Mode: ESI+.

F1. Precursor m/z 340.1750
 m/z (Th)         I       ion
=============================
  95.0849        14  C7H11+
 140.0701        11 C7H10NO2+
 155.1061        12 C9H15O2+
 175.1110        24 C12H15O+
 179.1060        10 C11H15O2+
 202.1219        14 C13H16NO+
 203.1060        36 C13H15O2+
 207.1371        25 C13H19O2+
 230.1167        11 C14H16NO2+
 234.1480        16 C14H20NO2+
 235.1323         9 C14H19O3+
 248.1274        10 C14H18NO3+ loss of C3H8O3
 262.1428        24 C15H20NO3+ loss of C2H6O3
 280.1533        16 C15H22NO4+ loss of C2H4O2
 294.1689       100 C16H24NO4+ loss of CH2O2
 295.1723        14
 308.1480        15 C16H22NO5+ loss of CH4O
 340.1740        77 C17H26NO6+ precursor
Annotation: Likely formula C17H25NO6 ([M+H]+, ion C17H26NO6+). Likely class: Carboxylic acids and derivatives. Confidence 0.98. Retention time: 4.5 min.

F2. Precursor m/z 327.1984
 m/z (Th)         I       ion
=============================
 111.0257         9  C6H7S+
 123.1163        16  C9H15+
 141.0363        47 C7H9OS+
 145.1005        12 C11H13+
 171.0468        30 C8H11O2S+
 173.0624        36 C8H13O2S+
 181.1040        10 C11H17S+
 201.1631        18 C15H21+
 209.0988        18 C12H17OS+
 215.1788        16 C16H23+
 235.1505        25 C15H23S+ loss of C3H8O3
 239.1090        14 C13H19O2S+ loss of C5H12O
 241.1248        34 C13H21O2S+ loss of C5H10O
 249.1663        29 C16H25S+ loss of C2H6O3
 277.1612        39 C17H25OS+ loss of CH6O2
 295.1715        21 C17H27O2S+ loss of CH4O
 309.1871        65 C18H29O2S+ loss of H2O
 327.1979       100 C18H31O3S+ precursor
Annotation: Ion formula C18H31O3S+; adduct and structure open. Confidence 0.97. Retention time: 4.5 min.

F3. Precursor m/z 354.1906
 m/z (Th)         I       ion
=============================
  88.0387        10 C3H6NO2+
  95.0850         8  C7H11+
 155.1057         8 C9H15O2+
 216.1368         4 C14H18NO+
 262.1426         5 C15H20NO3+ loss of C3H8O3
 276.1225         6 C15H18NO4+ loss of C3H10O2
 294.1324         6 C15H20NO5+ loss of C3H8O
 294.1682        12 C16H24NO4+ loss of C2H4O2
 304.1162         7
 308.1503         6
 308.1840       100 C17H26NO4+ loss of CH2O2
 310.2361        15
 322.1266        15
 322.1630         8 C17H24NO5+ loss of CH4O
 336.1399        12
 336.1783         6 C18H26NO5+ loss of H2O
 336.2155         6
 354.1892        81 C18H28NO6+ precursor
Annotation: Best ion formula, uncertain: C18H28NO6+. Confidence 0.65. Retention time: 4.6 min.

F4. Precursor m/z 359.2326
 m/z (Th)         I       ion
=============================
 107.0850        10  C8H11+
 122.0959         8 C8H12N+
 133.1007        12 C10H13+
 135.0799        18 C9H11O+
 149.0956        18 C10H13O+
 160.1116         6 C11H14N+
 161.0956        18 C11H13O+
 164.1065        16 C10H14NO+
 176.1064        11 C11H14NO+
 178.1220         9 C11H16NO+
 196.1326        14 C11H18NO2+
 205.1329        92 C12H17N2O+
 206.1363        16
 233.1280         5 C13H17N2O2+
 251.1383         6 C13H19N2O3+
 312.1949         5 C20H26NO2+ loss of CH5NO
 341.2208         6 C21H29N2O2+ loss of H2O
 359.2319       100 C21H31N2O3+ precursor
Annotation: Ion formula C21H31N2O3+; adduct and structure open. Confidence 0.93. Retention time: 4.7 min.

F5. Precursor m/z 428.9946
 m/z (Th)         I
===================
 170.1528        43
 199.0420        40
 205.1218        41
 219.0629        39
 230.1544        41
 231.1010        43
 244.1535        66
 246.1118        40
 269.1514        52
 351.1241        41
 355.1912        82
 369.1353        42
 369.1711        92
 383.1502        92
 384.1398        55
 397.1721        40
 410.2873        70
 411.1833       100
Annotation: Not annotated. Retention time: 4.7 min.

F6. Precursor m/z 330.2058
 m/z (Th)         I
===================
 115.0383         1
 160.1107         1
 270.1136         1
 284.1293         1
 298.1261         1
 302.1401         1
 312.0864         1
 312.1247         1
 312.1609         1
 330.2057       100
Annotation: No confident match or formula. Retention time: 4.8 min.

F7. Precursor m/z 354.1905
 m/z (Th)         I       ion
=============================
  88.0387        17 C3H6NO2+
  95.0850         9  C7H11+
 140.0700         9 C7H10NO2+
 155.1060         8 C9H15O2+
 175.1107         8 C12H15O+
 202.1217        10 C13H16NO+
 203.1057        12 C13H15O2+
 205.1212         7 C13H17O2+
 207.1373         8 C13H19O2+
 230.1167         8
 234.1480        12 C14H20NO2+
 262.1430        24 C15H20NO3+ loss of C3H8O3
 276.1222         6 C15H18NO4+ loss of C3H10O2
 294.1687       100 C16H24NO4+ loss of C2H4O2
 322.1331        12
 322.1635        12 C17H24NO5+ loss of CH4O
 336.1431        12
 354.1894        66 C18H28NO6+ precursor
Annotation: Likely formula C18H27NO6 ([M+H]+, ion C18H28NO6+). Likely class: Carboxylic acids and derivatives. Confidence 0.94. Retention time: 4.9 min.
Chance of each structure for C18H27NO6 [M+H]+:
- COC(=O)CC1C(C(C)=CC=CC(C)C(=O)OC)CNC1C(=O)OC (in silico), p=12%
- something else, p=88%

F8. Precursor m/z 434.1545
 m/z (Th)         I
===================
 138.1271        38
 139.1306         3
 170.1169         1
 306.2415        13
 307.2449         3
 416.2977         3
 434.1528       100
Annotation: Unassigned. Retention time: 4.9 min.

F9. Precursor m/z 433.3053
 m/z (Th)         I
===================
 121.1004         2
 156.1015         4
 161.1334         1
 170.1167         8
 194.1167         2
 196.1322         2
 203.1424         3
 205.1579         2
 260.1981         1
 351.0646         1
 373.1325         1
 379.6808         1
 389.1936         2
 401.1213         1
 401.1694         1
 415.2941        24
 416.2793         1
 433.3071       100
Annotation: Unassigned. Retention time: 4.9 min.

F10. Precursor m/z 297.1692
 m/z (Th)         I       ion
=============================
 117.0540       100 C5H9O3+
 139.0747         7 C8H11O2+
 163.1114         3
 167.0696        40 C9H11O3+
 177.1266         6 C12H17O+
 195.1372        91 C12H19O2+
 205.1213         5 C13H17O2+ loss of C3H8O3
 219.1004         3
 223.1314        15 C13H19O3+ loss of C3H6O2
 237.0015         3
 237.1303         4
 241.1057        13 C12H17O5+ loss of C4H8
 251.1471         3
 255.1382         2
 269.1138         3
 269.1533         4
 279.1594         3
 297.1705        46 C16H25O5+ precursor
Annotation: Best ion formula, uncertain: C16H25O5+. Confidence 0.82. Retention time: 5.1 min.

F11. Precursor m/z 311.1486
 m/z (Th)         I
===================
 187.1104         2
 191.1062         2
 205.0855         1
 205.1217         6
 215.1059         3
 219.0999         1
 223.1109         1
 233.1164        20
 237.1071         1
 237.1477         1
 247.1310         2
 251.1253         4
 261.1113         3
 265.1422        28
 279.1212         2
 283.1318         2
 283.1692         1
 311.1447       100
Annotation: Unknown. Retention time: 5.5 min.

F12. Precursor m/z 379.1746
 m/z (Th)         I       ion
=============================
 255.1360         4 C17H19O2+
 259.0931         4
 259.1309         4 C16H19O3+
 273.1103         4 C16H17O4+
 273.1463         4
 283.1314         4 C18H19O3+ loss of C2H8O4
 287.1267         5 C17H19O4+ loss of C3H8O3
 287.1609         4
 301.1064         4 C17H17O5+ loss of C3H10O2
 301.1422         6 C18H21O4+ loss of C2H6O3
 315.1577         8 C19H23O4+ loss of CH2O2 + H2O
 319.1185         4
 319.1534         6 C18H23O5+ loss of C2H4O2
 333.1679         9 C19H25O5+ loss of CH2O2
 343.1515         5
 347.1114         8
 361.1628        11 C20H25O6+ loss of H2O
 379.1720       100 C20H27O7+ precursor
Annotation: Likely formula C20H26O7 ([M+H]+, ion C20H27O7+). Confidence 0.96. Retention time: 5.6 min.

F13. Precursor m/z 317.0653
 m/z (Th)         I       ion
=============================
 257.1150         1
 271.1310         1
 271.1685         1
 299.1310         1
 299.1630         1
 302.0410        17 C15H10O7+•
 317.0644       100 C16H13O7+ precursor
Annotation: Ion formula C16H13O7+; adduct and structure open. Likely class: Flavonoids. Confidence 1.00. Retention time: 5.6 min.

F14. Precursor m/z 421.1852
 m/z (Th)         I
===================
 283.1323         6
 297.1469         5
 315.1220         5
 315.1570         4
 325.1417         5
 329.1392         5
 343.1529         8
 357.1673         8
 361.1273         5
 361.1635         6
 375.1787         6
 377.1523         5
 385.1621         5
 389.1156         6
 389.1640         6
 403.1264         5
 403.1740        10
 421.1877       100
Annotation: No confident match or formula. Retention time: 5.6 min.

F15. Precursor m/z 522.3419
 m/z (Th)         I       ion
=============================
 110.0958        15 C7H12N+
 424.2652         1
 430.3311         2
 448.3406        17 C27H46NO4+ loss of C2H2O3
 486.3192        12 C29H44NO5+ loss of 2 H2O
 490.1590         1
 504.3297        71 C29H46NO6+ loss of H2O
 522.3410       100 C29H48NO7+ precursor
Annotation: Likely formula C29H47NO7 ([M+H]+, ion C29H48NO7+). Confidence 0.85. Retention time: 5.7 min.

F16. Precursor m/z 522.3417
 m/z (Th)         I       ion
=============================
 110.0958        16 C7H12N+
 250.1790         1
 350.2664         1
 416.3143         6 C26H42NO3+
 434.3245        37 C26H44NO4+ loss of C3H4O3
 435.3241         1
 486.3215         5
 504.3306        33 C29H46NO6+ loss of H2O
 505.3306         2
 522.3418       100 C29H48NO7+ precursor
Annotation: Best ion formula, uncertain: C29H48NO7+. Confidence 0.70. Retention time: 5.8 min.

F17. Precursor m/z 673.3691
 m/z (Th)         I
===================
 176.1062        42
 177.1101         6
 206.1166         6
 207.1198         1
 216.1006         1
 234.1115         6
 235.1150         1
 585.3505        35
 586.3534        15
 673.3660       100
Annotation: Unknown. Retention time: 5.9 min.

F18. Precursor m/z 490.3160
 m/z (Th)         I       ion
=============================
 110.0959        35 C7H12N+
 163.0329         5
 416.3146        20 C26H42NO3+ loss of C2H2O3
 472.3041        58 C28H42NO5+ loss of H2O
 490.3156       100 C28H44NO6+ precursor
Annotation: Ion formula C28H44NO6+; adduct and structure open. Confidence 0.99. Retention time: 6.0 min.
Chance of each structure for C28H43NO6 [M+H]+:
- Borrelidin, CC1CC(C)CC(C)C(O)C(C#N)=CC=CCC(C2CCCC2C(=O)O)OC(=O)CC(O)C(C)C1, p=18%
- something else, p=82%

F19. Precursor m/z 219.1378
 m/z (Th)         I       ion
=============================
 163.0748        13 C10H11O2+ loss of C4H8
 164.0826        14 C10H12O2+•
 177.0904        78 C11H13O2+ loss of C3H6
 178.0937         2
 191.1060         7 C12H15O2+ loss of C2H4
 219.1370       100 C14H19O2+ precursor
Annotation: Ion formula C14H19O2+; adduct and structure open. Confidence 0.99. Retention time: 6.1 min.
Chance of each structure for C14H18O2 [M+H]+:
- 2,2,7,7-tetramethyl-3,6-dihydrofuro[3,2-g][1]benzofuran, CC1(C)Cc2ccc3c(c2O1)OC(C)(C)C3, p=20%
- 2,2-dimethyl-7-(2-methylprop-2-enoxy)-3H-1-benzofuran, C=C(C)COc1cccc2c1OC(C)(C)C2, p=17%
- something else, p=63%

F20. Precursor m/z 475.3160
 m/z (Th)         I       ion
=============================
  95.0850         2  C7H11+
 110.0959         2 C7H12N+
 154.0856         1 C8H12NO2+
 180.1013         1 C10H14NO2+
 197.1280         1 C10H17N2O2+
 229.1568         4 C16H21O+
 247.1685         4 C16H23O2+
 248.1720         1
 276.1949         6 C17H26NO2+
 277.1984         1
 295.2008         2 C16H27N2O3+
 309.2163         6 C17H29N2O3+
 323.2318         3 C18H31N2O3+
 439.2935         2 C27H39N2O3+ loss of 2 H2O
 447.3194         1 C26H43N2O4+ loss of CO
 457.3049        10 C27H41N2O4+ loss of H2O
 458.3080         6
 475.3150       100 C27H43N2O5+ precursor
Annotation: Ion formula C27H43N2O5+; adduct and structure open. Confidence 0.95. Retention time: 6.3 min.

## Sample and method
Source given for the study: environmental samples
Acquired on: LTQ Orbitrap Elite
Study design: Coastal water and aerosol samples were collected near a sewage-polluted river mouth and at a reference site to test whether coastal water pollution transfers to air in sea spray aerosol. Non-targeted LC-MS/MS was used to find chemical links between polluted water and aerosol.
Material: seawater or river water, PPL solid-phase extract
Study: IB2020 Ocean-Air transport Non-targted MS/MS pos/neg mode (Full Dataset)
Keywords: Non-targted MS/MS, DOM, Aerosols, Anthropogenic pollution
